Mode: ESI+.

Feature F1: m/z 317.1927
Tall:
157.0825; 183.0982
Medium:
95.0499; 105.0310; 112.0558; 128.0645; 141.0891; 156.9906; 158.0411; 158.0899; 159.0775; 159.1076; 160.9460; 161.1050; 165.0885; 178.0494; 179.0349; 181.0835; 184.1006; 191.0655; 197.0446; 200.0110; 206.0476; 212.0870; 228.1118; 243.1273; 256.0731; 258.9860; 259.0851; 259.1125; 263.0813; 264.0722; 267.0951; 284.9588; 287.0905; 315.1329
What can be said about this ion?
No annotation. RT = 62 s

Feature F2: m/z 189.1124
Tall:
171.1020 [C9H15O3+]; 189.1117 [precursor]
Medium:
97.1009 [C7H13+]; 125.0966 [C8H13O+]; 172.1045
Short:
93.0677; 98.1053; 101.0943; 103.0537 [C8H7+]; 126.0966; 130.0860; 133.0159; 134.0658; 135.0769; 143.1059 [C8H15O2+]; 144.1144; 145.1008; 149.0403; 153.1310; 157.0851 [C8H13O3+]; 166.0553; 167.0570; 167.9771; 170.1174; 176.1046
Best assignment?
C9H17O4+; most likely C9H16O4 as [M+H]+. No structure assigned. RT = 193 s.
Candidates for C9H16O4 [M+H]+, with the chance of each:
- Azelaic acid, O=C(O)CCCCCCCC(=O)O: 0.16
- something else: 0.84

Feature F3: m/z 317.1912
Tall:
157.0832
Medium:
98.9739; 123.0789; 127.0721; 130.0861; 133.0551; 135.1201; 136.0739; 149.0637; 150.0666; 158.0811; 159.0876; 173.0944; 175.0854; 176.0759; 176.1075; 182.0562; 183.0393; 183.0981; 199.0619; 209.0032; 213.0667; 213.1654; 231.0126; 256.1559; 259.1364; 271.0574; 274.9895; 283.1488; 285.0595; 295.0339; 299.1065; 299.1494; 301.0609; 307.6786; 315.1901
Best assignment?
Unknown. RT = 65 s

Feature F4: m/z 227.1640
Tall:
209.1541 [C13H21O2+]
Medium:
97.0660; 99.0463; 109.1000; 123.0815; 123.1162 [C9H15+]; 127.0755 [C7H11O2+]; 127.1112 [C8H15O+]; 133.1007 [C10H13+]; 139.1083; 149.1301; 151.1114 [C10H15O+]; 153.0872; 167.1095; 173.1328 [C13H17+]; 183.1069; 191.1056; 191.1429 [C13H19O+]; 208.1359; 210.1553; 227.1638 [precursor]
Short:
83.0501 [C5H7O+]; 99.0816; 112.0872; 119.0843; 125.0614; 132.0584; 135.0791; 149.0951 [C10H13O+]; 155.1079; 158.1283; 163.1128 [C11H15O+]; 164.1445; 182.1202; 198.1397; 210.1124
Best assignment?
Composition C13H23O3+; not identified further. RT = 178 s

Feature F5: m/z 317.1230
Tall:
197.0799 [C10H13O4+]; 209.0795 [C11H13O4+]; 227.0906 [C11H15O5+]; 281.1009 [C14H17O6+]
Medium:
167.0700 [C9H11O3+]; 178.0633 [C10H10O3+•]; 181.0827; 182.0554; 185.0825; 194.0566 [C10H10O4+•]; 195.0631; 198.0838; 251.0918 [C13H15O5+]; 263.0903 [C14H15O5+]; 282.1069; 299.1118 [C14H19O7+]
Short:
133.0499 [C5H9O4+]; 168.0790; 177.0555; 179.0330; 179.0673; 186.0814; 192.0752; 201.0495; 204.0748; 210.0830; 219.0995; 221.0801 [C12H13O4+]; 223.0977 [C12H15O4+]; 228.0926; 253.1044; 264.0927; 265.1404; 271.1137; 300.1172; 317.1247 [precursor]
Which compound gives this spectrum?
C14H21O8+; most likely C14H20O8 as [M+H]+. No structure assigned. RT = 163 s

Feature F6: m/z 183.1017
Tall:
183.1015 [precursor]
Medium:
125.0608; 165.0914 [C10H13O2+]
Short:
85.0637; 93.0699 [C7H9+]; 95.0480; 95.0858 [C7H11+]; 97.0647 [C6H9O+]; 99.0436 [C5H7O2+]; 107.0889; 108.0554; 109.0019; 109.0633; 109.1011 [C8H13+]; 111.1168 [C8H15+]; 119.0869; 121.1000; 123.0439 [C7H7O2+]; 123.0808 [C8H11O+]; 124.0838; 126.0593; 137.0517; 137.0967 [C9H13O+]; 139.0731; 139.1122 [C9H15O+]; 141.0922; 141.9601; 147.0814 [C10H11O+]; 150.0482; 155.0682; 155.1067 [C9H15O2+]; 159.9658; 164.0782; 166.0927; 167.1061; 172.0885
Which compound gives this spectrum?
C10H15O3+; most likely C10H14O3 as [M+H]+. No structure assigned. RT = 151 s

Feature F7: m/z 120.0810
Tall:
120.0806 [precursor]
Medium:
103.0538 [C8H7+]
Short:
78.9828; 93.0719; 102.9692; 104.0614 [C8H8+•]; 108.0186
What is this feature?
Composition C8H10N+; not identified further. May be an in-source fragment. RT = 50 s

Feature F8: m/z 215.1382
Tall:
154.1224 [C9H16NO+]; 172.1331 [C9H18NO2+]
Medium:
137.0955 [C9H13O+]; 173.0804; 197.1285 [C10H17N2O2+]; 215.1378 [precursor]
Short:
109.1014 [C8H13+]; 111.0787; 129.0525; 155.1065 [C9H15O2+]; 155.1229; 169.0869 [C9H13O3+]; 173.1363; 196.1012; 199.0997
Identity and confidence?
C10H19N2O3+; most likely C10H18N2O3 as [M+H]+. No structure assigned. RT = 178 s.
Candidates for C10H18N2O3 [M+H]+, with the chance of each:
- Dethiobiotin, CC1NC(=O)NC1CCCCCC(=O)O: 0.37
- 2-[1-[(carbamoylamino)methyl]cyclohexyl]acetic acid, NC(=O)NCC1(CC(=O)O)CCCCC1: 0.16
- something else: 0.47

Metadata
Source: Homo sapiens
Acquired on: maXis
Preparation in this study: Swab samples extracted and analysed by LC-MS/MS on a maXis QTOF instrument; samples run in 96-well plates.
Material: skin of right hand
Title: Amazon skin and environmental samples
Repository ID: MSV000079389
